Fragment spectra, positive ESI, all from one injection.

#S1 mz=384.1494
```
81.034 [13] = C5H5O+
88.040 [9] = C3H6NO2+
126.056 [9] = C6H8NO2+
127.040 [8] = C6H7O3+
144.066 [15] = C6H10NO3+
162.077 [16] = C6H12NO4+
186.077 [11] = C8H12NO4+
204.087 [15] = C8H14NO5+
216.088 [20] = C9H14NO5+
220.082 [9] = C8H14NO6+
230.139 [8] = C11H20NO4+
234.098 [10] = C9H16NO6+
252.086 [11]
258.097 [8]
270.098 [17] = C12H16NO6+
282.098 [12] = C13H16NO6+
288.108 [10] = C12H18NO7+
300.109 [14] = C13H18NO7+
312.108 [10] = C14H18NO7+
330.119 [51] = C14H20NO8+
348.129 [100] = C14H22NO9+
366.139 [49]
```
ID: C14H26NO11+; most likely C14H25NO11 as [M+H]+. No structure assigned. Eluted at 139 s.

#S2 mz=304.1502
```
61.029 [6] = C2H5O2+
70.066 [4] = C4H8N+
128.071 [16] = C6H10NO2+
129.074 [14]
142.050 [7] = C6H8NO3+
149.071 [7] = C8H9N2O+
163.087 [7] = C9H11N2O+
173.071 [7] = C10H9N2O+
179.082 [4] = C9H11N2O2+
187.087 [6] = C11H11N2O+
191.082 [41] = C10H11N2O2+
205.097 [8] = C11H13N2O2+
209.092 [36] = C10H13N2O3+
215.082 [13] = C12H11N2O2+
221.092 [8] = C11H13N2O3+
223.108 [4] = C11H15N2O3+
227.103 [100] = C10H15N2O4+
233.092 [40] = C12H13N2O3+
239.103 [8] = C11H15N2O4+
251.103 [31] = C12H15N2O4+
269.113 [44] = C12H17N2O5+
287.124 [83] = C12H19N2O6+
```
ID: C12H22N3O6+; most likely C12H18N2O6 as [M+NH4]+. No structure assigned. Eluted at 139 s.

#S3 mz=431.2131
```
97.029 [25] = C5H5O2+
110.072 [42] = C5H8N3+
115.040 [14] = C5H7O3+
156.077 [100] = C6H10N3O2+
190.098 [22] = C10H12N3O+
194.118 [19] = C11H16NO2+
210.112 [17] = C9H14N4O2+•
220.109 [20] = C11H14N3O2+
230.139 [34] = C11H20NO4+
233.093 [31] = C12H13N2O3+
234.089 [19] = C11H12N3O3+
234.124 [15] = C12H16N3O2+
240.123 [15] = C10H16N4O3+•
251.103 [23] = C12H15N2O4+
269.114 [23] = C12H17N2O5+
269.160 [18] = C11H25O7+
313.166 [21] = C16H25O6+
318.131 [22] = C12H20N3O7+
347.172 [96] = C16H27O8+
359.173 [28]
377.184 [39] = C18H25N4O5+
413.181 [36] = C18H27N3O8+•
```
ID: C18H31N4O8+; most likely C18H30N4O8 as [M+H]+. No structure assigned. Likely class: Carboxylic acids and derivatives. Eluted at 140 s.
Possible structures for C18H30N4O8 [M+H]+ (probability): CC(C)CC(NCC(=O)C(O)C(O)C(O)CO)C(=O)NC(Cc1cnc[nH]1)C(=O)O (in silico) 0.06; CCC(C)C(NCC(=O)C(O)C(O)C(O)CO)C(=O)NC(Cc1cnc[nH]1)C(=O)O (in silico) 0.04; not listed 0.90

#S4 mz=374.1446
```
70.066 [12] = C4H8N+
71.069 [3]
97.029 [5] = C5H5O2+
111.045 [14] = C6H7O2+
166.087 [5] = C9H12NO2+
182.082 [6] = C9H12NO3+
194.082 [5] = C10H12NO3+
200.112 [3]
212.092 [28] = C10H14NO4+
213.124 [7]
259.115 [3]
284.114 [7] = C13H18NO6+
286.141 [6]
310.131 [5]
326.125 [9] = C15H20NO7+
328.146 [13]
332.146 [4]
338.125 [12] = C16H20NO7+
342.129 [5]
344.135 [11] = C15H22NO8+
356.137 [35] = C16H22NO8+
374.148 [100] = C16H24NO9+ precursor
```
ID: Tentative composition C16H24NO9+. Eluted at 138 s.

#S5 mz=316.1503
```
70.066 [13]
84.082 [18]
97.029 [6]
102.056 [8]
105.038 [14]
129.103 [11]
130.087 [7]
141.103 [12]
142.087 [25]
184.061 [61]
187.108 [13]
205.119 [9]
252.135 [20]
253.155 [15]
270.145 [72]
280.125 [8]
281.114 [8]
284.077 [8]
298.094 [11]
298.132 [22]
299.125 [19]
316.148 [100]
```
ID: Unassigned. Eluted at 137 s.

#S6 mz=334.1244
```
70.066 [40] = C4H8N+
97.029 [20] = C5H5O2+
102.056 [100] = C4H8NO2+
128.071 [18] = C6H10NO2+
130.050 [32] = C5H8NO3+
148.061 [64] = C5H10NO4+
159.077 [84] = C6H11N2O3+
166.053 [22] = C11H6N2+•
172.061 [34] = C7H10NO4+
187.072 [49] = C7H11N2O4+
202.108 [55] = C9H16NO4+
205.082 [21] = C7H13N2O5+
217.083 [19] = C8H13N2O5+
231.098 [23] = C9H15N2O5+
237.091 [20]
240.087 [19]
268.139 [23]
288.113 [40]
290.136 [38] = C11H20N3O6+
298.130 [34]
299.126 [18]
316.140 [83]
```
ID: C12H20N3O8+; most likely C12H19N3O8 as [M+H]+. No structure assigned. Eluted at 137 s.

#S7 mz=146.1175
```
60.056 [27]
86.061 [59] = C4H8NO+
87.045 [100] = C4H7O2+
100.048 [8]
101.060 [7] = C5H9O2+
104.071 [33] = C4H10NO2+
111.056 [9]
128.082 [24]
129.066 [8]
146.117 [17] = C7H16NO2+ precursor
```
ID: Composition C7H16NO2+; not identified further. Eluted at 136 s.

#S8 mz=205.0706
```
55.019 [6] = C3H3O+
57.034 [8] = C3H5O+
61.029 [14] = C2H5O2+
69.034 [100] = C4H5O+
71.050 [9] = C4H7O+
72.082 [8]
73.029 [7] = C3H5O2+
81.034 [39] = C5H5O+
85.029 [86] = C4H5O2+
87.045 [5] = C4H7O2+
97.029 [86] = C5H5O2+
99.045 [31] = C5H7O2+
109.029 [92] = C6H5O2+
127.040 [67] = C6H7O3+
130.087 [7]
133.008 [7]
141.066 [5]
145.050 [13] = C6H9O4+
151.019 [23]
160.097 [91]
187.019 [6]
187.060 [12] = C8H11O5+
```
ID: Composition C8H13O6+; not identified further. Eluted at 136 s.

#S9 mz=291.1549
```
70.066 [21] = C4H8N+
72.082 [20] = C4H10N+
84.045 [12] = C4H6NO+
84.081 [10] = C5H10N+
85.029 [9] = C4H5O2+
97.029 [22] = C5H5O2+
111.045 [55] = C6H7O2+
112.048 [43]
116.071 [33] = C5H10NO2+
126.055 [21] = C6H8NO2+
130.050 [100] = C5H8NO3+
130.087 [9] = C6H12NO2+
142.050 [7] = C6H8NO3+
144.066 [7] = C6H10NO3+
159.113 [7] = C7H15N2O2+
172.061 [43] = C7H10NO4+
193.082 [9] = C6H13N2O5+
196.061 [10] = C9H10NO4+
238.071 [11]
245.137 [11]
273.122 [16] = C12H19NO6+•
274.130 [23] = C12H20NO6+
```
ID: Composition C12H23N2O6+; not identified further. Likely class: Carboxylic acids and derivatives. Eluted at 141 s.

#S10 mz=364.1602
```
70.066 [30] = C4H8N+
73.029 [6] = C3H5O2+
97.029 [6] = C5H5O2+
102.056 [9] = C4H8NO2+
128.071 [8] = C6H10NO2+
130.050 [11] = C5H8NO3+
132.066 [7] = C5H10NO3+
142.050 [7] = C6H8NO3+
166.053 [18]
171.114 [11]
199.108 [8]
202.072 [6] = C8H12NO5+
214.108 [10] = C10H16NO4+
217.083 [9]
232.119 [21] = C10H18NO5+
238.071 [9]
267.101 [19]
300.111 [9]
328.141 [34] = C15H22NO7+
346.116 [7]
346.152 [77] = C15H24NO8+
364.162 [100] = C15H26NO9+ precursor
```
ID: Formula only (level 4): C15H25NO9, [M+H]+. Eluted at 142 s.

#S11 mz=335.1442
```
70.066 [14] = C4H8N+
102.056 [16] = C4H8NO2+
130.050 [15] = C5H8NO3+
142.050 [18] = C6H8NO3+
148.061 [21] = C5H10NO4+
173.093 [23] = C7H13N2O3+
174.076 [15] = C7H12NO4+
185.093 [33] = C8H13N2O3+
216.088 [21] = C9H14NO5+
227.103 [22] = C10H15N2O4+
239.103 [17] = C11H15N2O4+
251.103 [57] = C12H15N2O4+
257.113 [24] = C11H17N2O5+
263.103 [15] = C13H15N2O4+
281.114 [22] = C13H17N2O5+
299.126 [58] = C13H19N2O6+
300.145 [21]
306.142 [14]
317.136 [57] = C13H21N2O7+
318.119 [20] = C13H20NO8+
318.158 [24]
335.148 [100] = C13H23N2O8+ precursor
```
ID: Tentative composition C13H23N2O8+. Eluted at 137 s.

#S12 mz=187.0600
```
53.039 [10] = C4H5+
69.034 [99] = C4H5O+
70.066 [8]
71.050 [7] = C4H7O+
81.034 [100] = C5H5O+
85.029 [22] = C4H5O2+
97.029 [14] = C5H5O2+
99.045 [13] = C5H7O2+
109.029 [70] = C6H5O2+
127.039 [30] = C6H7O3+
142.087 [5]
169.062 [6]
169.097 [4]
187.060 [45] = C8H11O5+ precursor
```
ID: Composition C8H11O5+; not identified further. Eluted at 138 s.
Possible structures for C8H12O6 [M+H-H2O]+ (probability): CC(=O)OC1C(O)C2COC(O2)C1O 0.24; CC(=O)OC1C2OCC(O2)C(O)C1O 0.23; not listed 0.53

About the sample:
Source given for the study: cereal vinegar sediment (food)
Acquired on: Q Exactive HF-X
Extract: 80% methanol
Material: cereal vinegar sediment
Method: positive mode, HSS T3, Q Exactive HF-X
Study: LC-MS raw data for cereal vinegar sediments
Keywords: cereal vinegar sediment, LC-MS
Accession: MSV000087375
